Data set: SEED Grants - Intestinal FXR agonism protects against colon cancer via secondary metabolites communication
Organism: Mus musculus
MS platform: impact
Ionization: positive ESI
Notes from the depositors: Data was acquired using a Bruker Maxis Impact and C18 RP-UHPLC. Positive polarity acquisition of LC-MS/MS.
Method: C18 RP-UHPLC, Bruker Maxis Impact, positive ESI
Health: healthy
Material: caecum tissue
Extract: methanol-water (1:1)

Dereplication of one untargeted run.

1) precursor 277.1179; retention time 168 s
strong (>30%): 120.0799 [C8H10N+ (loss of C6H7NO4)]
medium (5-30%): 121.0803 131.0459 [C4H7N2O3+ (loss of C10H10O)] 140.0733 94.0612 103.0588 122.0888 84.0490 192.0991 167.0198 164.9861 82.0574 186.0888 194.1226 139.0504 [C6H7N2O2+ (loss of C8H10O2)] 167.0867 183.9822 135.0267 189.1342 130.0815 170.1072 110.0312
Best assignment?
Ion formula C14H17N2O4+; adduct and structure open. Estimated probability 0.90.
Candidates for C14H18N2O5 [M+H-H2O]+, with the chance of each: Glutamylphenylalanine, NC(CCC(=O)NC(Cc1ccccc1)C(=O)O)C(=O)O (0.28) | something else (0.72)

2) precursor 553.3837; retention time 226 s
strong (>30%): 535.3734 [C30H51N2O6+ (loss of H2O)] 536.3764 147.1121 [C6H15N2O2+]
medium (5-30%): 517.3629 [C30H49N2O5+ (loss of 2 H2O)] 553.3835 [precursor] 499.3507 130.0855 [C6H12NO2+] 129.1016 [C6H13N2O+] 518.3643 84.0813 [C5H10N+] 335.2370 537.3789 500.3547
weak (<5%): 353.2449 [C19H33N2O4+] 481.3436 [C30H45N2O3+ (loss of H8O4)] 354.2478 148.1120 131.0904 519.3647 161.1343 163.1133 227.1419
Best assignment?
Likely formula C30H52N2O7 ([M+H]+, ion C30H53N2O7+). Estimated probability 0.98.
Candidates for C30H52N2O7 [M+H]+, with the chance of each: CC(CCC(=O)NC(CCCCN)C(=O)O)C1CCC2C3C(O)C(O)C4CC(O)CCC4(C)C3CC(O)C12C (in silico) (0.18) | something else (0.82)

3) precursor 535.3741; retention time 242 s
strong (>30%): 535.3734 [precursor] 517.3633 [C30H49N2O5+ (loss of H2O)]
medium (5-30%): 147.1130 [C6H15N2O2+] 518.3651 499.3529 [C30H47N2O4+ (loss of 2 H2O)] 129.1018 [C6H13N2O+] 335.2367 130.0863 [C6H12NO2+] 501.3648 519.3775 353.2477 500.3539 519.4117 84.0818
weak (<5%): 481.3426 [C30H45N2O3+ (loss of 3 H2O)] 317.2290 227.1404 253.1603 336.2349 307.2399 354.2529 482.3424
Identity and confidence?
Likely formula C30H50N2O6 ([M+H]+, ion C30H51N2O6+). Estimated probability 0.94.
Candidates for C30H50N2O6 [M+H]+, with the chance of each: CC(CCC(=O)NC(CCCCN)C(=O)O)C1CCC2C3C(=O)CC4CC(O)CCC4(C)C3CC(O)C12C (in silico) (0.18) | something else (0.82)

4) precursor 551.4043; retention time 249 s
strong (>30%): 551.4080 [precursor] 144.1012 [C7H14NO2+]
medium (5-30%): 533.3906 515.3827 [C31H51N2O4+ (loss of 2 H2O)] 129.1013 [C6H13N2O+] 337.2529 533.3474 161.1281 [C7H17N2O2+] 534.3810 [C31H52NO6+ (loss of NH3)] 549.3818 84.0816 [C5H10N+] 175.1118 [C12H15O+] 165.0574 [C12H7N+•] 145.1043 183.1163 [C14H15+] 497.3792 263.1147 [C14H17NO4+•] 468.3195 [C25H44N2O6+•] 516.3785 109.1028 517.3829 119.0862 [C9H11+]
What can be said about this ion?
Ion formula C31H55N2O6+; adduct and structure open. Estimated probability 0.99.
Candidates for C31H54N2O6 [M+H]+, with the chance of each: Murecholamide, CC(=O)N(O)CCCCCNC(=O)CCC(C)C1CCC2C3C(O)CC4CC(O)CCC4(C)C3CC(O)C12C (0.13) | COC(=O)C(CCCCN)NC(=O)CCC(C)C1CCC2C3C(O)CC4CC(O)CCC4(C)C3CC(O)C12C (in silico) (0.04) | something else (0.83)

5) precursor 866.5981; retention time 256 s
strong (>30%): 371.2574 [C24H35O3+] 389.2685 [C24H37O4+] 353.2472 [C24H33O2+]
medium (5-30%): 372.2612 442.3159 [C24H44NO6+] 354.2500 390.2715 407.2774 [C24H39O5+] 447.2708 445.2559 335.2361 [C24H31O+]
weak (<5%): 443.3181 849.5685 [C48H81O12+ (loss of NH3)] 440.3010 [C24H42NO6+] 343.2639 373.2636 369.2419 387.2512 271.1683 351.2315 408.2819 850.5782
Annotation?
Ion formula C48H84NO12+; adduct and structure open. This ion alone may not settle the call. Estimated probability 0.96.

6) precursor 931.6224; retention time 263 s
strong (>30%): 430.2942 [C26H40NO4+] 412.2858 [C26H38NO3+] 431.2985 337.2495 [C19H33N2O3+]
medium (5-30%): 413.2837 [C30H37O+] 338.2567 [C19H34N2O3+•] 319.2430 [C24H31+] 488.2934 [C35H38NO+] 466.3221 432.3062 448.3015 [C33H38N+] 355.2637 [C24H35O2+] 414.2954 510.2737 428.2801 [C26H38NO4+] 467.2737
weak (<5%): 370.2352 489.2970 400.2831 155.0821 439.2561 486.2318
Identity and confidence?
Ion formula C52H87N2O12+; adduct and structure open. Estimated probability 1.00.
Candidates for C26H43NO6 [2M+H]+, with the chance of each: glycocholic acid, CC(CCC(=O)NCC(=O)O)C1CCC2C3C(O)CC4CC(O)CCC4(C)C3CC(O)C12C (0.30) | something else (0.70)

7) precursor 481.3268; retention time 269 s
strong (>30%): 337.2534 [C24H33O+ (loss of C2H12N2O5)] 335.2365 [C24H31O+ (loss of C2H14N2O5)] 412.2853 353.2504 446.2923 355.2629 [C24H35O2+ (loss of C2H10N2O4)] 227.1434 [C16H19O+] 430.2968 338.2568
medium (5-30%): 317.2286 173.1330 [C13H17+] 319.2454 199.1471 [C15H19+] 159.1167 [C12H15+] 428.2793 [C26H38NO4+ (loss of 2 H2O + NH3)] 225.1620 336.2411 107.0854 [C8H11+] 227.1797 [C17H23+] 410.2717 185.1311 161.1340
Which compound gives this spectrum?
Ion formula C26H45N2O6+; adduct and structure open. This ion alone may not settle the call. Estimated probability 0.94.

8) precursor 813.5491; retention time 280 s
strong (>30%): 355.2621 [C24H35O2+] 371.2576 [C24H35O3+] 353.2472 [C24H33O2+] 389.2675 [C24H37O4+] 373.2726 [C24H37O3+] 407.2786 [C24H39O5+]
medium (5-30%): 372.2613 335.2368 [C24H31O+] 390.2707 354.2510 408.2807 356.2659 387.2538 [C24H35O4+] 337.2535 [C24H33O+] 374.2776 391.2799 343.2603
weak (<5%): 263.1627 309.2564 [C23H33+] 245.1528 [C16H21O2+] 325.2522 [C23H33O+] 405.2633
Annotation?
Ion formula C48H77O10+; adduct and structure open. Estimated probability 1.00.

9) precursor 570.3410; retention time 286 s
strong (>30%): 182.0803 [C9H12NO3+] 165.0538 [C9H9O3+] 335.2359 [C24H31O+]
medium (5-30%): 136.0767 353.2485 [C24H33O2+] 536.3336 317.2212 336.2398 355.2642 [C24H35O2+] 337.2514 [C24H33O+] 215.1810 253.1549 534.3231 [C33H44NO5+ (loss of 2 H2O)] 488.3158 [C32H42NO3+ (loss of CH6O4)] 199.1483 [C15H19+] 137.0779 184.0834 209.1303 227.1406 471.3083 [C29H43O5+ (loss of C4H5NO2)] 183.0833 264.1259
Best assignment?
Likely formula C33H47NO7 ([M+H]+, ion C33H48NO7+). Estimated probability 0.92.

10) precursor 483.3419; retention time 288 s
strong (>30%): 412.2843 [C26H38NO3+ (loss of H9NO3)] 337.2524 [C24H33O+ (loss of C2H14N2O5)] 413.2834 213.1625 227.1423 [C16H19O+]
medium (5-30%): 430.2950 [C26H40NO4+ (loss of 2 H2O + NH3)] 319.2413 [C24H31+ (loss of C2H16N2O6)] 355.2595 [C19H35N2O4+ (loss of C7H12O2)] 209.1313 199.1484 [C15H19+] 338.2551 243.1720 159.1183 157.1006 [C12H13+] 211.1469 227.1761 [C12H23N2O2+] 448.2552 158.0791 295.2391 [C17H31N2O2+ (loss of C9H16O4)] 302.1780 427.1882 210.1346
Best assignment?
[M+NH4]+ of C26H43NO6: glycocholic acid, CC(CCC(=O)NCC(=O)O)C1CCC2C3C(O)CC4CC(O)CCC4(C)C3CC(O)C12C, or an isomer much like it. Estimated probability 0.95.
Candidates for C26H43NO6 [M+NH4]+, with the chance of each: glycocholic acid, CC(CCC(=O)NCC(=O)O)C1CCC2C3C(O)CC4CC(O)CCC4(C)C3CC(O)C12C (0.29) | CC(CCC(=O)NCC(=O)O)C1CCC2C3(O)CCC4CC(O)CCC4(C)C3CC(O)C12C (0.07) | something else (0.64)

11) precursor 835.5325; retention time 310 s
strong (>30%): 429.2608 [C24H38NaO5+]
medium (5-30%): 430.2645 431.2743 [C33H35+] 373.2724 371.2582 [C24H35O3+] 424.3080
weak (<5%): 355.2633 [C24H35O2+] 374.2763 372.2620 449.2887 426.3212 432.2798 425.3094 353.2505 389.2712 356.2678 447.2681
What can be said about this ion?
Tentative composition C48H76NaO10+. Estimated probability 0.85.

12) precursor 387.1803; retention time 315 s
strong (>30%): 105.0697 [C8H9+]
medium (5-30%): 121.0652 [C8H9O+] 106.0735 93.0702 [C7H9+]
weak (<5%): 103.0540 [C8H7+] 119.0484 131.0810 173.0980 213.1249 231.1382 183.1130 107.0840 104.0589 181.1230 121.1021 161.0980 295.1909 129.0536 225.1658 79.0549 385.2436 122.0670
Best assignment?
Likely formula C22H26O6 ([M+H]+, ion C22H27O6+). Estimated probability 0.90.
Candidates for C22H26O6 [M+H]+, with the chance of each: Cc1ccc(C2OC3COC(c4ccc(C)cc4)OC3C(C(O)CO)O2)cc1 (0.51) | Cc1ccc(C2OCC(C3OC(c4ccc(C)cc4)OC3C(O)CO)O2)cc1 (0.05) | Cc1ccc(C2OCC(C(O)C(O)C3COC(c4ccc(C)cc4)O3)O2)cc1 (0.04) | something else (0.40)

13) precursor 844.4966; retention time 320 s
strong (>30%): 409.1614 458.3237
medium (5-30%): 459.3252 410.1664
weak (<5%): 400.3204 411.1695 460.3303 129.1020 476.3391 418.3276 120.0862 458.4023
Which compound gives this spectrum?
Unknown.

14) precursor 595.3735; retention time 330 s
strong (>30%): 188.0702 [C11H10NO2+ (piece *C(Cc1c[nH]c2ccccc12)C(=O)O)] 337.2510 [C24H33O+] 205.0974 [C11H13N2O2+ (piece *NC(Cc1c[nH]c2ccccc12)C(=O)O)] 319.2422 [C24H31+]
medium (5-30%): 541.3430 [C35H45N2O3+ (loss of 3 H2O)] 542.3431 159.0921 [C10H11N2+ tryptophan immonium] 338.2618 227.1792 [C17H23+] 159.1178 209.1369 189.0731 146.0605 [C9H8NO+] 229.1581 [C16H21O+] 320.2509 135.1184 132.0793 559.3561 213.1650 199.1503 211.1470 409.1494
Annotation?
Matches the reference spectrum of Trp-CA. Formula C35H50N2O6, ion [M+H]+, structure C12C(O)CC3CC(O)CCC3(C)C1CC(O)C1(C)C(C(C)CCC(=O)NC(Cc3c[nH]c4ccccc34)C(=O)O)CCC21.

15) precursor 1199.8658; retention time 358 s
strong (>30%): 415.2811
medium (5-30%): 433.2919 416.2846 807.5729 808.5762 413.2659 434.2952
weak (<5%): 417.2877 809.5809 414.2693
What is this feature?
No annotation.

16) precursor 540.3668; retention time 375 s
strong (>30%): 166.0865 [C9H12NO2+] 504.3459 [C33H46NO3+ (loss of 2 H2O)] 339.2673 [C24H35O+] 321.2576 [C24H33+] 120.0812 [C8H10N+]
medium (5-30%): 505.3484 229.1600 340.2700 248.1282 [C14H18NO3+] 215.1808 225.1664 135.1160 [C10H15+] 227.1772 322.2616 229.1934 239.1781 257.1869 211.1477 [C16H19+] 167.0892 213.1622 297.2196 147.1137
Annotation?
Ion formula C33H50NO5+; adduct and structure open. Likely class: Steroids and steroid derivatives. Estimated probability 1.00.

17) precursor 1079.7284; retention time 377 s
strong (>30%): 504.3474 [C33H46NO3+] 505.3489 522.3577
medium (5-30%): 166.0868 [C9H12NO2+] 540.3676 339.2683 [C24H35O+] 523.3613 520.3423 541.3712 506.3502
weak (<5%): 340.2721 321.2553 524.3623 542.3778 215.1781 120.0820 521.3563 538.3506 130.0648 503.3327 167.0868 86.0987
Annotation?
Ion formula C66H99N2O10+; adduct and structure open. Estimated probability 0.98.
